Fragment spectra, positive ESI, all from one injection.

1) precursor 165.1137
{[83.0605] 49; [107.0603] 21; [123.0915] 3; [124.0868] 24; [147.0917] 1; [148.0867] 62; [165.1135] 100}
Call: Composition C8H13N4+; not identified further. Observed at 8.9 min.
Peaks: 165.1135 C8H13N4+ precursor; 148.0867 C8H10N3+ loss of NH3; 124.0868 C6H10N3+ loss of C2H3N; 123.0915 C7H11N2+ loss of CH2N2; 107.0603 C6H7N2+ loss of C2H6N2; 83.0605 C4H7N2+ loss of C4H6N2

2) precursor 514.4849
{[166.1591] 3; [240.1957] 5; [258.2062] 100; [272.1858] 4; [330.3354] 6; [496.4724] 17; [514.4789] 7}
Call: Level 4: C31H63NO4 | [M+H]+. Observed at 8.9 min.
Peaks: 514.4789 C31H64NO4+ precursor; 496.4724 C31H62NO3+ loss of H2O; 330.3354 C20H44NO2+; 258.2062 C14H28NO3+; 240.1957 C14H26NO2+

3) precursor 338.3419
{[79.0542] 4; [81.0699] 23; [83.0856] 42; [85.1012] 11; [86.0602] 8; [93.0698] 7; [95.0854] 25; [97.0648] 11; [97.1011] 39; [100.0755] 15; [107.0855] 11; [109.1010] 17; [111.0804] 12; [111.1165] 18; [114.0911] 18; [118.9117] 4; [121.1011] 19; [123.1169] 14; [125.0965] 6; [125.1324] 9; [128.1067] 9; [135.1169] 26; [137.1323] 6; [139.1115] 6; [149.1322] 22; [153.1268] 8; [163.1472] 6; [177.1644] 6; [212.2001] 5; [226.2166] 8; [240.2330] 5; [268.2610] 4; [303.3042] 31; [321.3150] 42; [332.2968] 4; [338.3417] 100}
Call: Composition C22H44NO+; not identified further. Possibly formed in the source. Observed at 9.0 min.
Peaks: 338.3417 C22H44NO+ precursor; 321.3150 C22H41O+ loss of NH3; 303.3042 C22H39+ loss of H2O + NH3; 240.2330 C15H30NO+ loss of C7H14; 226.2166 C14H28NO+; 212.2001 C13H26NO+; 177.1644 C13H21+; 163.1472 C12H19+; 153.1268 C10H17O+; 149.1322 C11H17+; 139.1115 C9H15O+; 137.1323 C10H17+; 135.1169 C10H15+; 128.1067 C7H14NO+; 125.1324 C9H17+; 125.0965 C8H13O+; 123.1169 C9H15+; 121.1011 C9H13+; 114.0911 C6H12NO+; 111.1165 C8H15+; 111.0804 C7H11O+; 109.1010 C8H13+; 107.0855 C8H11+; 100.0755 C5H10NO+; 97.1011 C7H13+; 97.0648 C6H9O+; 95.0854 C7H11+; 93.0698 C7H9+; 86.0602 C4H8NO+; 85.1012 C6H13+; 83.0856 C6H11+; 81.0699 C6H9+; 79.0542 C6H7+

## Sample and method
Organism: Tunicata
Acquired on: 6545 Q-TOF LC/MS
Preparation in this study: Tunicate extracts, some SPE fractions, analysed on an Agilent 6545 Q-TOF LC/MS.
Method: Agilent 6545 Q-TOF LC/MS
Material: tunicate
Data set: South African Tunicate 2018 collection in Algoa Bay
